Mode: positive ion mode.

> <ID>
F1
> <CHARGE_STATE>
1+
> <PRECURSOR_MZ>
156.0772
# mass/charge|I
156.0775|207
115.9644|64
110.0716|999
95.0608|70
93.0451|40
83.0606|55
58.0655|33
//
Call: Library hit: histidine; C6H9N3O2; [M+H]+; NC(Cc1cnc[nH]1)C(=O)O. Stereochemistry is not determined. Class: Organic acids and derivatives > Carboxylic acids and derivatives. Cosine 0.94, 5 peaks. RT 17.4 min. Collision energy 40.
Peak formulas, by exact mass: 83.0606 C4H7N2+ from *Cc1cnc[nH]1 | 93.0451 C5H5N2+ | 95.0608 C5H7N2+ | 110.0716 C5H8N3+ histidine immonium | 156.0775 precursor

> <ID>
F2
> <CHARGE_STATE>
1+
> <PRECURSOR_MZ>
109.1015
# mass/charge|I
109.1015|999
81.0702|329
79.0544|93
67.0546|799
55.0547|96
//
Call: Composition C8H13+; not identified further. (p = 1.00). RT 17.4 min. Collision energy 40.
Peak formulas, by exact mass: 55.0547 C4H7+ | 67.0546 C5H7+ | 79.0544 C6H7+ | 81.0702 C6H9+ | 109.1015 precursor

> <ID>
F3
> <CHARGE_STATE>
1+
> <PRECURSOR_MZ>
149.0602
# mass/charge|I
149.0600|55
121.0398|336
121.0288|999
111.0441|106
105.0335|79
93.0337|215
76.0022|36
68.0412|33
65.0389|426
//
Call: Composition C9H9O2+; not identified further. (p = 1.00). RT 17.4 min. Collision energy 40.
Peak formulas, by exact mass: 65.0389 C5H5+ | 93.0337 C6H5O+ | 105.0335 C7H5O+ | 111.0441 C6H7O2+ | 121.0288 C7H5O2+ | 149.0600 precursor
Structure candidates for C9H10O3 [M+H-H2O]+, most likely first: 23% Ethyl salicylate, CCOC(=O)c1ccccc1O | 3% 2-Ethoxybenzoic acid, CCOc1ccccc1C(=O)O | 74% other

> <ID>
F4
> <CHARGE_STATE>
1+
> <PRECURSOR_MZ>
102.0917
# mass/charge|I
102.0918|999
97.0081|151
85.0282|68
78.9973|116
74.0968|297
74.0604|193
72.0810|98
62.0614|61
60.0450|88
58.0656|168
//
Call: Composition C5H12NO+; not identified further. May be an in-source fragment. (p = 1.00). RT 17.4 min. Collision energy 40.
Peak formulas, by exact mass: 58.0656 C3H8N+ | 60.0450 C2H6NO+ | 72.0810 C4H10N+ | 74.0604 C3H8NO+ | 74.0968 C4H12N+ | 102.0918 precursor

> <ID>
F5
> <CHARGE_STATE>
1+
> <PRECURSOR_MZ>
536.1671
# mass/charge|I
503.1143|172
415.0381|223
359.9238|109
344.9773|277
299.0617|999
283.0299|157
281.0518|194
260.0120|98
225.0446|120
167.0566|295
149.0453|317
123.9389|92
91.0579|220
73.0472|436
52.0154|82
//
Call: No annotation. RT 17.4 min. Collision energy 40.

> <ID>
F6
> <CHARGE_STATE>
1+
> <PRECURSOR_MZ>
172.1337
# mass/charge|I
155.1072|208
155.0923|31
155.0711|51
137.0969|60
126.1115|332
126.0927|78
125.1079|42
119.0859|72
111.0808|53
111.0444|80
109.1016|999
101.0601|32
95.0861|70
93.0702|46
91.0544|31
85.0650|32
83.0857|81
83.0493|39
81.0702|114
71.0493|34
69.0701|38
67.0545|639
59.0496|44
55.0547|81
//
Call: Composition C9H18NO2+; not identified further. (p = 1.00). RT 17.4 min. Collision energy 40.
Peak formulas, by exact mass: 55.0547 C4H7+ | 59.0496 C3H7O+ | 67.0545 C5H7+ | 81.0702 C6H9+ | 83.0857 C6H11+ | 93.0702 C7H9+ | 95.0861 C7H11+ | 109.1016 C8H13+ | 111.0808 C7H11O+ | 119.0859 C9H11+ | 137.0969 C9H13O+ | 155.1072 C9H15O2+

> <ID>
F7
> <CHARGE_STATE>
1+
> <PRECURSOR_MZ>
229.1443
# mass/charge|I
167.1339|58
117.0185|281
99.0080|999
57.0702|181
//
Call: Likely formula C12H20O4 ([M+H]+, ion C12H21O4+). Class: Fatty Acyls. (p = 0.99). RT 17.5 min. Collision energy 40.
Peak formulas, by exact mass: 57.0702 C4H9+ | 99.0080 C4H3O3+ | 117.0185 C4H5O4+
Structure candidates for C12H20O4 [M+H]+, most likely first: 30% bis(2-methylpropyl) (E)-but-2-enedioate, CC(C)COC(=O)C=CC(=O)OCC(C)C | 29% Dibutyl maleate, CCCCOC(=O)C=CC(=O)OCCCC | 5% bis(2-methylpropyl) 2-methylidenepropanedioate, C=C(C(=O)OCC(C)C)C(=O)OCC(C)C | 36% other

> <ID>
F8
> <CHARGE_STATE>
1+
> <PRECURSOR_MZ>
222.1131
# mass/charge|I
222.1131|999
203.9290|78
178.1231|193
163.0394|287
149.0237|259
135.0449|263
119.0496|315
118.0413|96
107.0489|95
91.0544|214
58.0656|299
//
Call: Likely formula C12H16NO3 ([M]+, ion C12H16NO3+). (p = 0.76). RT 17.5 min. Collision energy 40.
Peak formulas, by exact mass: 58.0656 C3H8N+ | 91.0544 C7H7+ | 107.0489 C7H7O+ | 118.0413 C8H6O+• | 119.0496 C8H7O+ | 135.0449 C8H7O2+ | 149.0237 C8H5O3+ | 163.0394 C9H7O3+ | 178.1231 C11H16NO+ | 222.1131 precursor
Structure candidates for C12H16NO3 [M]+, most likely first: 20% C[N+](C)(C)CC(=O)c1ccc(C(=O)O)cc1 (in silico) | 80% other

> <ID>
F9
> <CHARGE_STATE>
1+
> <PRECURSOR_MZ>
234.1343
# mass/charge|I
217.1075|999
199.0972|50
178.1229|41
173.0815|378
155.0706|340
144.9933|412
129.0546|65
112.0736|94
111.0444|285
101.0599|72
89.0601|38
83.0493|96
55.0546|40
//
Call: Composition C10H20NO5+; not identified further. (p = 1.00). RT 17.5 min. Collision energy 40.
Peak formulas, by exact mass: 55.0546 C4H7+ | 83.0493 C5H7O+ | 101.0599 C5H9O2+ | 111.0444 C6H7O2+ | 129.0546 C6H9O3+ | 155.0706 C8H11O3+ | 173.0815 C8H13O4+ | 199.0972 C10H15O4+ | 217.1075 C10H17O5+

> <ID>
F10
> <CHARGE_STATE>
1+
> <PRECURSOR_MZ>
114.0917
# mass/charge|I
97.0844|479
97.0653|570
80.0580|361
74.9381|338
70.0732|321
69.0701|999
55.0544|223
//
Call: Composition C6H12NO+; not identified further. (p = 1.00). RT 17.5 min. Collision energy 40.
Peak formulas, by exact mass: 55.0544 C4H7+ | 69.0701 C5H9+ | 97.0653 C6H9O+

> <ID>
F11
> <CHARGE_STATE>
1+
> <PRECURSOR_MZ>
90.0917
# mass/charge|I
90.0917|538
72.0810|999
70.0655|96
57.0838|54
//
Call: Composition C4H12NO+; not identified further. Class: Organonitrogen compounds. May be an in-source fragment. (p = 1.00). RT 17.5 min. Collision energy 40.
Peak formulas, by exact mass: 72.0810 C4H10N+ | 90.0917 precursor

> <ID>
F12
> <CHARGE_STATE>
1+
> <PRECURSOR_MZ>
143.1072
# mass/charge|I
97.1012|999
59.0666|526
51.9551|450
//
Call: Composition C8H15O2+; not identified further. (p = 1.00). RT 17.5 min. Collision energy 40.
Peak formulas, by exact mass: 97.1012 C7H13+
Structure candidates for C8H14O2 [M+H]+, most likely first: 11% Cycloheptanecarboxylic acid, O=C(O)C1CCCCCC1 | 89% other

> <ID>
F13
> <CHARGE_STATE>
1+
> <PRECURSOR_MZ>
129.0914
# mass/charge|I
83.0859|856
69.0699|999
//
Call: Composition C7H13O2+; not identified further. (p = 1.00). RT 17.5 min. Collision energy 40.
Peak formulas, by exact mass: 69.0699 C5H9+ | 83.0859 C6H11+
Structure candidates for C7H12O2 [M+H]+, most likely first: 16% Methyl (Z)-3-hexenoate, CCC=CCC(=O)OC | 16% 5-propyloxolan-2-one, CCCC1CCC(=O)O1 | 4% 3,3,4-trimethyloxolan-2-one, CC1COC(=O)C1(C)C | 3% 1-methoxy-4-methylpent-3-en-2-one, COCC(=O)C=C(C)C | 61% other

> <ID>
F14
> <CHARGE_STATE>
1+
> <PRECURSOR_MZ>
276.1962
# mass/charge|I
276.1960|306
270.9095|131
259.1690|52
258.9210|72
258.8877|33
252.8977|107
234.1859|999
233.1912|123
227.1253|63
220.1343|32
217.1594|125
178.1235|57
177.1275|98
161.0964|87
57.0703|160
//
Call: Composition C17H26NO2+; not identified further. (p = 0.93). RT 17.5 min. Collision energy 40.
Peak formulas, by exact mass: 57.0703 C4H9+ | 161.0964 C11H13O+ | 177.1275 C12H17O+ | 178.1235 C11H16NO+ | 217.1594 C15H21O+ | 233.1912 C16H25O+ | 234.1859 C15H24NO+ | 259.1690 C17H23O2+ | 276.1960 precursor
Structure candidates for C17H25NO2 [M+H]+, most likely first: 10% CC(C)(C)c1cc(C2CC(=O)N2)cc(C(C)(C)C)c1O (in silico) | 3% 3-(3,5-ditert-butyl-2-hydroxyphenyl)prop-2-enamide, CC(C)(C)c1cc(C=CC(N)=O)c(O)c(C(C)(C)C)c1 | 87% other

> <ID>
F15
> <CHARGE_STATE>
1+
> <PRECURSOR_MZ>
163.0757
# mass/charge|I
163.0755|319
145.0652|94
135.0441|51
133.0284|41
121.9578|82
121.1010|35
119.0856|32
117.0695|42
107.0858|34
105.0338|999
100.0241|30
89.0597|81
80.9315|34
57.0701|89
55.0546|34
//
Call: Likely formula C10H10O2 ([M+H]+, ion C10H11O2+). Class: Benzene and substituted derivatives. (p = 0.91). RT 17.5 min. Collision energy 40.
Peak formulas, by exact mass: 105.0338 C7H5O+ | 117.0695 C9H9+ | 133.0284 C8H5O2+ | 135.0441 C8H7O2+ | 145.0652 C10H9O+ | 163.0755 precursor
Structure candidates for C10H10O2 [M+H]+, most likely first: 48% Allyl benzoate, C=CCOC(=O)c1ccccc1 | 21% Benzoylacetone, CC(=O)CC(=O)c1ccccc1 | 31% other

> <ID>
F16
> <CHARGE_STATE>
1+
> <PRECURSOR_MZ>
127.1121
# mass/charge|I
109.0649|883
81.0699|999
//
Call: Composition C8H15O+; not identified further. (p = 0.99). RT 17.5 min. Collision energy 40.
Peak formulas, by exact mass: 81.0699 C6H9+

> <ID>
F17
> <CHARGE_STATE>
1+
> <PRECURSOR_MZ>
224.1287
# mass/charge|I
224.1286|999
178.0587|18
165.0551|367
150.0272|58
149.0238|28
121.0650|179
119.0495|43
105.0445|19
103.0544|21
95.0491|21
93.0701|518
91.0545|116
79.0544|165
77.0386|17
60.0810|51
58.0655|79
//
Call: Composition C12H18NO3+; not identified further. (p = 1.00). RT 17.5 min. Collision energy 40.
Peak formulas, by exact mass: 58.0655 C3H8N+ | 60.0810 C3H10N+ | 79.0544 C6H7+ | 91.0545 C7H7+ | 93.0701 C7H9+ | 95.0491 C6H7O+ | 103.0544 C8H7+ | 119.0495 C8H7O+ | 121.0650 C8H9O+ | 165.0551 C9H9O3+ | 224.1286 precursor
Structure candidates for C12H18NO3 [M]+, most likely first: 10% tyrosine betaine, C[N+](C)(C)C(Cc1ccc(O)cc1)C(=O)O | 5% C[N+](C)(C)CC(OC(=O)O)c1ccccc1 (in silico) | 85% other

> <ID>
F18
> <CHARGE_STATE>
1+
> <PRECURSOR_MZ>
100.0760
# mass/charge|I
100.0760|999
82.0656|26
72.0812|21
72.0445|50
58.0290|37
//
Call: Composition C5H10NO+; not identified further. (p = 0.99). RT 17.5 min. Collision energy 40.
Peak formulas, by exact mass: 58.0290 C2H4NO+ | 72.0445 C3H6NO+ | 72.0812 C4H10N+ | 82.0656 C5H8N+ | 100.0760 precursor

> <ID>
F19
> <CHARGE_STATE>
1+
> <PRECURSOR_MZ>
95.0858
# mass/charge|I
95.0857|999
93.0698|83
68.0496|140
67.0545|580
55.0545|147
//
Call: Composition C7H11+; not identified further. (p = 0.99). RT 17.5 min. Collision energy 40.
Peak formulas, by exact mass: 55.0545 C4H7+ | 67.0545 C5H7+ | 95.0857 precursor

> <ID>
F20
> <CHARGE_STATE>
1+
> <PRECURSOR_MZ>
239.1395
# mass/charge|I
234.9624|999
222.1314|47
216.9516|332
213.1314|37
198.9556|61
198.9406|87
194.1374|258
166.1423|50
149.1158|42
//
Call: No annotation. RT 17.6 min. Collision energy 40.

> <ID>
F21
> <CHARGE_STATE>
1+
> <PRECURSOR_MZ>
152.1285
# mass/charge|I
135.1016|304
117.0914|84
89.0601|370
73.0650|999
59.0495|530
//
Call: Likely formula C6H14O3 ([M+NH4]+, ion C6H18NO3+). Class: Organooxygen compounds. (p = 0.97). RT 17.6 min. Collision energy 40.
Peak formulas, by exact mass: 59.0495 C3H7O+ | 73.0650 C4H9O+ | 89.0601 C4H9O2+ | 117.0914 C6H13O2+ | 135.1016 C6H15O3+
Structure candidates for C6H14O3 [M+NH4]+, most likely first: 60% 2-(2-Ethoxyethoxy)ethanol, CCOCCOCCO | 40% other

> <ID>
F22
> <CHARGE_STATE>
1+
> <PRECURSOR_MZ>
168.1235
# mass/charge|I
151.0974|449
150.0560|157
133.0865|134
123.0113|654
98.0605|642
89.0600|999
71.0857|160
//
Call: Composition C6H18NO4+; not identified further. Class: Organooxygen compounds. (p = 1.00). RT 17.6 min. Collision energy 40.
Peak formulas, by exact mass: 71.0857 C5H11+ | 89.0600 C4H9O2+ | 133.0865 C6H13O3+ | 151.0974 C6H15O4+

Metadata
Acquired on: Thermo Q Exactive HF-X Orbitrap
Preparation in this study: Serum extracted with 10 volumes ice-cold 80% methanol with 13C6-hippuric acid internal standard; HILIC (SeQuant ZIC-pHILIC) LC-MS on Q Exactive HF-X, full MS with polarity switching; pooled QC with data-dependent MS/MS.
Method: positive ion data-dependent MS/MS
Run type: pooled QC
Run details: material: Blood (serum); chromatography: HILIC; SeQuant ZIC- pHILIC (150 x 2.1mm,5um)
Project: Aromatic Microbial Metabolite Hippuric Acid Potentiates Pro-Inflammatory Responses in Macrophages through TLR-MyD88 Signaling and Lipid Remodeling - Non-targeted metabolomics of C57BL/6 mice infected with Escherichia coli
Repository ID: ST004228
